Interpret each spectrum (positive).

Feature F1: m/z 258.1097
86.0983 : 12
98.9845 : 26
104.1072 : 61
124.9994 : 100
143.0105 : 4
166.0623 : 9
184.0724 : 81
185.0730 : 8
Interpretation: Neutral formula C8H20NO6P ([M+H]+); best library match Glycero-3-phosphocholine, SMILES C[N+](C)(C)CCOP(=O)([O-])OCC(O)CO. Elutes at 17 s.
Annotated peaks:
  98.9845 = H4O4P+
  104.1072 = C5H14NO+ choline
  124.9994 = C2H6O4P+
  166.0623 = C5H13NO3P+ (piece *P(=O)([O-])OCC[N+](C)(C)C)
  184.0724 = C5H15NO4P+ phosphocholine head group

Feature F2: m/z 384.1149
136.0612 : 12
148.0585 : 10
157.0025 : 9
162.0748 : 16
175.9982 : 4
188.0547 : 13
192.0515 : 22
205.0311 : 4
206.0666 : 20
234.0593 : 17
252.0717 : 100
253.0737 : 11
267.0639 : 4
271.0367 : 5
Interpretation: Formula C14H17N5O8, ion [M+H]+. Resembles S-N6-succinyladenosine (O=C(O)CC(Nc1ncnc2c1ncn2C1OC(CO)C(O)C1O)C(=O)O) but not peak for peak; possibly an isomer. Elutes at 39 s.
Annotated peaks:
  188.0547 = C7H10NO5+

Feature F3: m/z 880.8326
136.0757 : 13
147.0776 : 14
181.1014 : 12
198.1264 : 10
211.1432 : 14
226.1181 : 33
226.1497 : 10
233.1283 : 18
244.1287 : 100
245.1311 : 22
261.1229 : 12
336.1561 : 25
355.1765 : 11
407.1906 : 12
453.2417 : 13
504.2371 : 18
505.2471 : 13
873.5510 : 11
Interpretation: No confident match or formula. Elutes at 252 s.

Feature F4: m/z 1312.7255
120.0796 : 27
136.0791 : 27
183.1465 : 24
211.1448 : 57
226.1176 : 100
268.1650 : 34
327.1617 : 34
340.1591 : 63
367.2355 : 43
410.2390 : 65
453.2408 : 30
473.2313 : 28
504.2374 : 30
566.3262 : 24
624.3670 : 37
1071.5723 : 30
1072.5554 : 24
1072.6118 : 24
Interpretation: Not annotated. Elutes at 303 s.

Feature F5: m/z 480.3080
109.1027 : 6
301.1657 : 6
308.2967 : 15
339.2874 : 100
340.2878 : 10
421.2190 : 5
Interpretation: Fragments are those of a lysophosphatidylethanolamine. Mass fits LPE 18:1, C23H46NO7P, as [M+H]+. Elutes at 400 s.
Annotated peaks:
  308.2967 = C20H38NO+
  339.2874 = C21H39O3+

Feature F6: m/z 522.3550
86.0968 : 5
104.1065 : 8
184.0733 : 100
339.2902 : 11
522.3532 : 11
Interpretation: lysophosphatidylcholine; LPC 18:1; C26H52NO7P; [M+H]+. Elutes at 402 s.
Annotated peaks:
  86.0968 = C5H12N+
  104.1065 = C5H14NO+
  184.0733 = C5H15NO4P+
  339.2902 = C21H39O3+
  522.3532 = precursor

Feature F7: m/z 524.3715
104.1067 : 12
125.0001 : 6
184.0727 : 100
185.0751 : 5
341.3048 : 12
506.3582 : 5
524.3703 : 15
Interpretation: [M+H]+ of LPC 18:0, C26H54NO7P (rule-based lipid annotation). Elutes at 429 s.
Annotated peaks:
  104.1067 = C5H14NO+
  125.0001 = C2H6O4P+
  184.0727 = C5H15NO4P+
  341.3048 = C21H41O3+
  506.3582 = C26H53NO6P+ (H2O lost)
  524.3703 = precursor

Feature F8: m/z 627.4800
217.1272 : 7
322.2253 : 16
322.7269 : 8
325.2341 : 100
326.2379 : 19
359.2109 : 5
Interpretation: Ion formula C34H68NaO8+; adduct and structure open. Likely class: Glycerolipids. Elutes at 433 s.
Annotated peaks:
  325.2341 = C17H34NaO4+

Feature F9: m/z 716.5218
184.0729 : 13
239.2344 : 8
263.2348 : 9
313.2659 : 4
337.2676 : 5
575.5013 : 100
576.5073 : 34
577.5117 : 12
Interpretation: Ion formula C39H75NO8P+; adduct and structure open. Likely class: Glycerophospholipids. Elutes at 544 s.
Annotated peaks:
  184.0729 = C5H15NO4P+
  575.5013 = C37H67O4+

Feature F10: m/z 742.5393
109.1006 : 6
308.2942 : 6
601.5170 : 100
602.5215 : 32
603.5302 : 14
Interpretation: Level 3: PE 36:3 | C41H76NO8P | [M+H]+. Only the total of carbons and double bonds is known. Elutes at 548 s.
Annotated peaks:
  109.1006 = C8H13+
  308.2942 = C20H38NO+
  601.5170 = C39H69O4+

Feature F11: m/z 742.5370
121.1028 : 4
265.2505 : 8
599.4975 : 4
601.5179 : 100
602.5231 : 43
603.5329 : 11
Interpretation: [M+H]+ of PE 36:3, C41H76NO8P (rule-based lipid annotation). Elutes at 550 s.
Annotated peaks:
  601.5179 = C39H69O4+
  603.5329 = C39H71O4+

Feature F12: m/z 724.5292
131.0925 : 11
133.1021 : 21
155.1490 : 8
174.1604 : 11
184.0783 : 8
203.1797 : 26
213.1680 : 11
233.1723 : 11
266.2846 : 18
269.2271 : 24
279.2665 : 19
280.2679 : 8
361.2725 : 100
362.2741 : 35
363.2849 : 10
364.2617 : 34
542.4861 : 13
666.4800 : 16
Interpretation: Ion formula C41H75NO7P+; adduct and structure open. Likely class: Glycerophospholipids. Elutes at 552 s.
Annotated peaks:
  133.1021 = C10H13+
  203.1797 = C15H23+
  266.2846 = C18H36N+
  269.2271 = C20H29+
  279.2665 = C19H35O+
  361.2725 = C23H37O3+

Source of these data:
Source: Homo sapiens
MS platform: maXis
Material: breast milk
Method: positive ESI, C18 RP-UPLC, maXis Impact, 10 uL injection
Extract: methanol-water (4:1)
Clinical group: healthy
Tags: breast milk, GNPS, SEED CMI
MassIVE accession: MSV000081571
